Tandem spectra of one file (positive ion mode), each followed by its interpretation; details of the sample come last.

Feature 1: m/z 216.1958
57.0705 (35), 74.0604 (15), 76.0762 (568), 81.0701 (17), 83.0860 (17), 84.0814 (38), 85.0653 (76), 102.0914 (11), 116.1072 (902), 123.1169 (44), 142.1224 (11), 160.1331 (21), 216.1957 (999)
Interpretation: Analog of 4-Hydroxy-1-(2-hydroxyethyl)-2,2,6,6-tetramethylpiperidine (CC1(C)CC(O)CC(C)(C)N1CCO); mass difference +14.0157, +CH2. That gives C12H25NO2 ([M+H]+). Likely change: one more CH2 (methylated form or homolog). The scaffold is a hypothesis. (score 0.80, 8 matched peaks). Observed at 20 s.
Peak formulas, by exact mass: 216.1957 precursor; 123.1169 C9H15+; 116.1072 C6H14NO+; 102.0914 C5H12NO+; 85.0653 C5H9O+; 84.0814 C5H10N+; 83.0860 C6H11+; 81.0701 C6H9+; 76.0762 C3H10NO+; 57.0705 C4H9+

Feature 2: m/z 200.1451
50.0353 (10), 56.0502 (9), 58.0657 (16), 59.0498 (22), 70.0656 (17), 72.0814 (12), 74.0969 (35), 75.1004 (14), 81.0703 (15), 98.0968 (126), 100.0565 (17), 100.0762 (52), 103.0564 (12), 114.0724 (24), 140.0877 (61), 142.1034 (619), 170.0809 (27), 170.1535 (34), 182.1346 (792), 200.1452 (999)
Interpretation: Triisopropanolamine borate, C9H18BNO3, [M+H]+, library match (level 2). SMILES CC1CN2CC(C)OB(O1)OC(C)C2. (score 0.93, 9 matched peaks). Observed at 22 s.

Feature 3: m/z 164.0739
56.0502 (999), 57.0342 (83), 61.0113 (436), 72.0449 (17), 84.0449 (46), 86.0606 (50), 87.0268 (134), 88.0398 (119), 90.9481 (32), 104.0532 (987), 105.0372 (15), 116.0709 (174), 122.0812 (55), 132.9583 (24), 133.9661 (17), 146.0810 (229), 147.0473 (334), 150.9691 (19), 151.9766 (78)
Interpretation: Methionine methyl ester, C6H13NO2S, [M+H]+, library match (level 2). SMILES C(=O)(OC)C(N)CCSC. Belongs to Organic acids and derivatives / Carboxylic acids and derivatives. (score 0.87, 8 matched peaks). Observed at 22 s.
Peak formulas, by exact mass: 147.0473 C6H11O2S+; 116.0709 C5H10NO2+; 104.0532 C4H10NS+; 88.0398 C3H6NO2+; 87.0268 C4H7S+; 84.0449 C4H6NO+; 61.0113 C2H5S+; 56.0502 C3H6N+

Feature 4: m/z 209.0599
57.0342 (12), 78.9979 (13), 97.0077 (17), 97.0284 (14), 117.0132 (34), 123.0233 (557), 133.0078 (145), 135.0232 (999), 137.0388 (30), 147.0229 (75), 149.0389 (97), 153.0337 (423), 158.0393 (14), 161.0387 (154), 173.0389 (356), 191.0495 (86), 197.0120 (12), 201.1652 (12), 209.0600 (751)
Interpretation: Precursor ion composition C14H9O2+; no structure assigned. Observed at 23 s.

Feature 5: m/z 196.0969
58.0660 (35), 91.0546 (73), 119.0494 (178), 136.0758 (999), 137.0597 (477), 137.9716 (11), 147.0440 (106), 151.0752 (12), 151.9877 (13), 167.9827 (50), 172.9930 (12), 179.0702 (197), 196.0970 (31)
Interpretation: [M+H]+ of Tyrosine methyl ester (C10H13NO3); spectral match. COC(=O)C(N)Cc1ccc(O)cc1 Regioisomers cannot be ruled out by MS2. Compound class: Organic acids and derivatives > Carboxylic acids and derivatives. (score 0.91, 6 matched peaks). Observed at 24 s.
Peak formulas, by exact mass: 196.0970 precursor; 179.0702 C10H11O3+; 151.0752 C9H11O2+; 147.0440 C9H7O2+; 137.0597 C8H9O2+; 136.0758 C8H10NO+ tyrosine immonium; 119.0494 C8H7O+; 91.0546 C7H7+ benzyl/tropylium

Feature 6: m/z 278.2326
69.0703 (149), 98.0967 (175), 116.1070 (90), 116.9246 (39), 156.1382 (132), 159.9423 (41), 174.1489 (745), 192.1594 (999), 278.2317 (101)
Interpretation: Ion formula C14H32NO4+; adduct and structure open. (p = 0.96). Observed at 25 s.
Peak formulas, by exact mass: 278.2317 precursor; 192.1594 C9H22NO3+; 174.1489 C9H20NO2+; 116.1070 C6H14NO+; 98.0967 C6H12N+; 69.0703 C5H9+

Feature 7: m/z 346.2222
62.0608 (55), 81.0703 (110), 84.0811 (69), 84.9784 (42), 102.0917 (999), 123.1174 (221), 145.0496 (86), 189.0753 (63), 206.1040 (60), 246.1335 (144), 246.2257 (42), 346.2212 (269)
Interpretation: Ion C17H32NO6+, likely [M+H]+ of C17H31NO6; structure open. (p = 0.97). Observed at 26 s.
Peak formulas, by exact mass: 346.2212 precursor; 246.1335 C11H20NO5+; 189.0753 C8H13O5+; 145.0496 C6H9O4+; 123.1174 C9H15+; 102.0917 C5H12NO+; 84.0811 C5H10N+; 81.0703 C6H9+; 62.0608 C2H8NO+
Chance of each structure for C17H31NO6 [M+H]+: CC1(C)CC(OC(=O)CCC(=O)OCCO)CC(C)(C)N1CCO (in silico): 0.16; CC1(C)CC(OCCOC(=O)CCC(=O)O)CC(C)(C)N1CCO (in silico): 0.05; other: 0.79

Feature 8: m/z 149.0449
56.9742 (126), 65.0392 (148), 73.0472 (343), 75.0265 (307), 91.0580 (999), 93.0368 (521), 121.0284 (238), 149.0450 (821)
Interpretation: Not annotated. Observed at 34 s.

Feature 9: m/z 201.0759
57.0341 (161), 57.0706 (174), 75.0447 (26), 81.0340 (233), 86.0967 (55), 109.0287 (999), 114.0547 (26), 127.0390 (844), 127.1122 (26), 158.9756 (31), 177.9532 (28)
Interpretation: Ion formula C9H13O5+; adduct and structure open. (p = 0.94). Observed at 36 s.
Peak formulas, by exact mass: 127.0390 C6H7O3+; 109.0287 C6H5O2+; 81.0340 C5H5O+; 57.0706 C4H9+; 57.0341 C3H5O+

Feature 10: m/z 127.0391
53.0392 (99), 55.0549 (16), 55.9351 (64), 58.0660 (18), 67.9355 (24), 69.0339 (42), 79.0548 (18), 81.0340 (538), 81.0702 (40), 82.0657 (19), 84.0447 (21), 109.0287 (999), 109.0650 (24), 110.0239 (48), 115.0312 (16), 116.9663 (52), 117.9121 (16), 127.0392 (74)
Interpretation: Ion formula C6H7O3+; adduct and structure open. Likely class: Phenols. (p = 1.00). Observed at 36 s.
Peak formulas, by exact mass: 127.0392 precursor; 109.0287 C6H5O2+; 81.0340 C5H5O+; 69.0339 C4H5O+; 53.0392 C4H5+

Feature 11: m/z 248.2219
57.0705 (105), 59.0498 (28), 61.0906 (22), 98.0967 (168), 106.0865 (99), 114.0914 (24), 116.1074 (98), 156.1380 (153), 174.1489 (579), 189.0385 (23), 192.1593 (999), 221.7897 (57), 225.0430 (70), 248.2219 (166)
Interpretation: Ion C13H30NO3+, likely [M+H]+ of C13H29NO3; structure open. (p = 0.91). Observed at 39 s.
Peak formulas, by exact mass: 248.2219 precursor; 192.1593 C9H22NO3+; 174.1489 C9H20NO2+; 116.1074 C6H14NO+; 106.0865 C4H12NO2+; 98.0967 C6H12N+; 57.0705 C4H9+

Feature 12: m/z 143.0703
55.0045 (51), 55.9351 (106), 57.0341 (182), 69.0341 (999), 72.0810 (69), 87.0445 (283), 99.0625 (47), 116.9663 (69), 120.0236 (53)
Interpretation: Ion formula C7H11O3+; adduct and structure open. (p = 1.00). Observed at 41 s.
Peak formulas, by exact mass: 87.0445 C4H7O2+; 69.0341 C4H5O+; 57.0341 C3H5O+
Chance of each structure: Glycidyl methacrylate, C=C(C)C(=O)OCC1CO1 as [M+H]+: 0.28; 3,3-dihydroxypropyl (E)-but-2-enoate, CC=CC(=O)OCCC(O)O as [M+H-H2O]+: 0.06; 1,3-dihydroxypropan-2-yl (Z)-but-2-enoate, CC=CC(=O)OC(CO)CO as [M+H-H2O]+: 0.05; 2,3-dihydroxypropyl 2-methylprop-2-enoate, C=C(C)C(=O)OCC(O)CO as [M+H-H2O]+: 0.05; 3,3-dihydroxypropyl 2-methylprop-2-enoate, C=C(C)C(=O)OCCC(O)O as [M+H-H2O]+: 0.05; other: 0.51

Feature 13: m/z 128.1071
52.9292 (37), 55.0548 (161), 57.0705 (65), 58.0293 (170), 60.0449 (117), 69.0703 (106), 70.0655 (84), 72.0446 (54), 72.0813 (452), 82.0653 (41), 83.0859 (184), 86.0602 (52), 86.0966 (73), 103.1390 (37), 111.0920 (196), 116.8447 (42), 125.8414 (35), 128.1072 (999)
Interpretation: Ion formula C7H14NO+; adduct and structure open. (p = 0.97). Observed at 47 s.
Peak formulas, by exact mass: 128.1072 precursor; 86.0966 C5H12N+; 86.0602 C4H8NO+; 83.0859 C6H11+; 82.0653 C5H8N+; 72.0813 C4H10N+; 72.0446 C3H6NO+; 70.0655 C4H8N+; 69.0703 C5H9+; 60.0449 C2H6NO+; 58.0293 C2H4NO+; 57.0705 C4H9+; 55.0548 C4H7+

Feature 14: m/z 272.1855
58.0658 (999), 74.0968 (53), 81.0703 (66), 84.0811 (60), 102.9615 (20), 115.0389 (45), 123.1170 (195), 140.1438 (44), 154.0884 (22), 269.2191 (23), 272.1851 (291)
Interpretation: Ion C14H26NO4+, likely [M+H]+ of C14H25NO4; structure open. Likely class: Fatty Acyls. (p = 0.98). Observed at 49 s.
Peak formulas, by exact mass: 272.1851 precursor; 140.1438 C9H18N+; 123.1170 C9H15+; 115.0389 C5H7O3+; 84.0811 C5H10N+; 81.0703 C6H9+; 74.0968 C4H12N+; 58.0658 C3H8N+
Chance of each structure for C14H25NO4 [M+H]+: COC(=O)CCC(=O)OC1CC(C)(C)NC(C)(C)C1: 0.25; CC1(C)CC(OC(=O)CCCC(=O)O)CC(C)(C)N1: 0.23; CC(CC(=O)OC1CC(C)(C)NC(C)(C)C1)C(=O)O: 0.04; other: 0.48

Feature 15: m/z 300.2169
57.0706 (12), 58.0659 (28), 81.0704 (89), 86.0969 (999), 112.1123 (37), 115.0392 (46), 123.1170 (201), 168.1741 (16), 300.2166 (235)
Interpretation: Ion C16H30NO4+, likely [M+H]+ of C16H29NO4; structure open. (p = 0.81). Observed at 55 s.
Peak formulas, by exact mass: 300.2166 precursor; 123.1170 C9H15+; 115.0392 C5H7O3+; 86.0969 C5H12N+; 81.0704 C6H9+
Chance of each structure for C16H29NO4 [M+H]+: CCN1C(C)(C)CC(OC(=O)CCC(=O)OC)CC1(C)C: 0.31; CCN1C(C)(C)CC(OC(=O)CCCC(=O)O)CC1(C)C (in silico): 0.10; other: 0.59

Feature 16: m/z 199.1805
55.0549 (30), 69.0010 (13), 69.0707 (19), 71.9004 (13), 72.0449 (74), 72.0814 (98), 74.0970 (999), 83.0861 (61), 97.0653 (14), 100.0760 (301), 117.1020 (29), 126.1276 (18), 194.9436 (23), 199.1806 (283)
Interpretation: Ion C11H23N2O+, likely [M+H]+ of C11H22N2O; structure open. Likely class: Organic carbonic acids and derivatives. (p = 0.95). Observed at 57 s.
Peak formulas, by exact mass: 199.1806 precursor; 100.0760 C5H10NO+; 83.0861 C6H11+; 74.0970 C4H12N+; 72.0814 C4H10N+; 72.0449 C3H6NO+
Chance of each structure for C11H22N2O [M+H]+: 3-cyclohexyl-1,1-diethylurea, CCN(CC)C(=O)NC1CCCCC1: 0.20; other: 0.80

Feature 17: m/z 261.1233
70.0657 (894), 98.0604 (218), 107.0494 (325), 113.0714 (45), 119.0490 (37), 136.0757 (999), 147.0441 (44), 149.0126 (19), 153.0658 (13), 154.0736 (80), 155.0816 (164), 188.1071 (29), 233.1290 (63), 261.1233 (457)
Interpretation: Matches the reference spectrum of cyclo(tyrosyl-prolyl). Formula C14H16N2O3, ion [M+H]+, structure O=C1C(Cc2ccc(O)cc2)N=C(O)C2CCCN12. A positional isomer or stereoisomer could give the same spectrum. Belongs to Carboxylic acids and derivatives. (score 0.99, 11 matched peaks). Observed at 58 s.
Peak formulas, by exact mass: 261.1233 precursor; 233.1290 C13H17N2O2+; 188.1071 C12H14NO+; 155.0816 C7H11N2O2+ (piece *C1N=C(O)C2CCCN2C1=O); 147.0441 C9H7O2+; 136.0757 C8H10NO+ tyrosine immonium; 119.0490 C8H7O+; 113.0714 C5H9N2O+; 107.0494 C7H7O+ hydroxybenzyl; 98.0604 C5H8NO+; 70.0657 C4H8N+ pyrrolinium (proline/pyrrolidine immonium)

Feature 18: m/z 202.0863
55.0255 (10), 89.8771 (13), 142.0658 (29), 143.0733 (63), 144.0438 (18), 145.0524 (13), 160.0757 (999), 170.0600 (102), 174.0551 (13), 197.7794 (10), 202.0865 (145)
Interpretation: Ion formula C12H12NO2+; adduct and structure open. Likely class: Indoles and derivatives. (p = 1.00). Observed at 71 s.
Peak formulas, by exact mass: 202.0865 precursor; 170.0600 C11H8NO+; 160.0757 C10H10NO+

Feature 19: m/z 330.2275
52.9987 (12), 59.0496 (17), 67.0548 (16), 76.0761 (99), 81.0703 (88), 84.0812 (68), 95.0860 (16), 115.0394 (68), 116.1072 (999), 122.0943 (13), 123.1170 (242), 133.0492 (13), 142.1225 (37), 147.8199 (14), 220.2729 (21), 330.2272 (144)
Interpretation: Ion C17H32NO5+, likely [M+H]+ of C17H31NO5; structure open. Likely class: Fatty Acyls. (p = 0.97). Observed at 71 s.
Peak formulas, by exact mass: 330.2272 precursor; 123.1170 C9H15+; 116.1072 C6H14NO+; 115.0394 C5H7O3+; 84.0812 C5H10N+; 81.0703 C6H9+; 76.0761 C3H10NO+
Chance of each structure for C17H31NO5 [M+H]+: COCCN1C(C)(C)CC(OC(=O)CCCC(=O)O)CC1(C)C (in silico): 0.09; COCCN1C(C)(C)CC(OC(=O)CCC(=O)OC)CC1(C)C (in silico): 0.06; other: 0.85

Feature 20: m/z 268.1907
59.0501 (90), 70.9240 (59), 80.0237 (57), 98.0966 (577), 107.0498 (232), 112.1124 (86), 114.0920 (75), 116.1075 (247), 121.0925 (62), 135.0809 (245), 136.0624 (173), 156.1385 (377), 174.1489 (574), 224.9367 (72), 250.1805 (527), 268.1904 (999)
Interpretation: Ion C15H26NO3+, likely [M+H]+ of C15H25NO3; structure open. Likely class: Phenol ethers. (p = 0.98). Observed at 84 s.
Peak formulas, by exact mass: 268.1904 precursor; 250.1805 C15H24NO2+; 174.1489 C9H20NO2+; 156.1385 C9H18NO+; 135.0809 C9H11O+; 116.1075 C6H14NO+; 114.0920 C6H12NO+; 112.1124 C7H14N+; 107.0498 C7H7O+; 98.0966 C6H12N+; 59.0501 C3H7O+
Chance of each structure for C15H25NO3 [M+H]+: CC(O)CN(CC(C)O)CC(C)Oc1ccccc1 (in silico): 0.14; CC(O)CN(CC(C)O)C(C)COc1ccccc1 (in silico): 0.05; other: 0.81

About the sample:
Organism or sample type: Escherichia coli
MS platform: Q Exactive HF
Sample: extract: ethyl acetate, resuspended in 50% methanol; strain: BW25113; treatment: incubated with E. coli CutA; genotype: wild type; material: cell extract
Dataset: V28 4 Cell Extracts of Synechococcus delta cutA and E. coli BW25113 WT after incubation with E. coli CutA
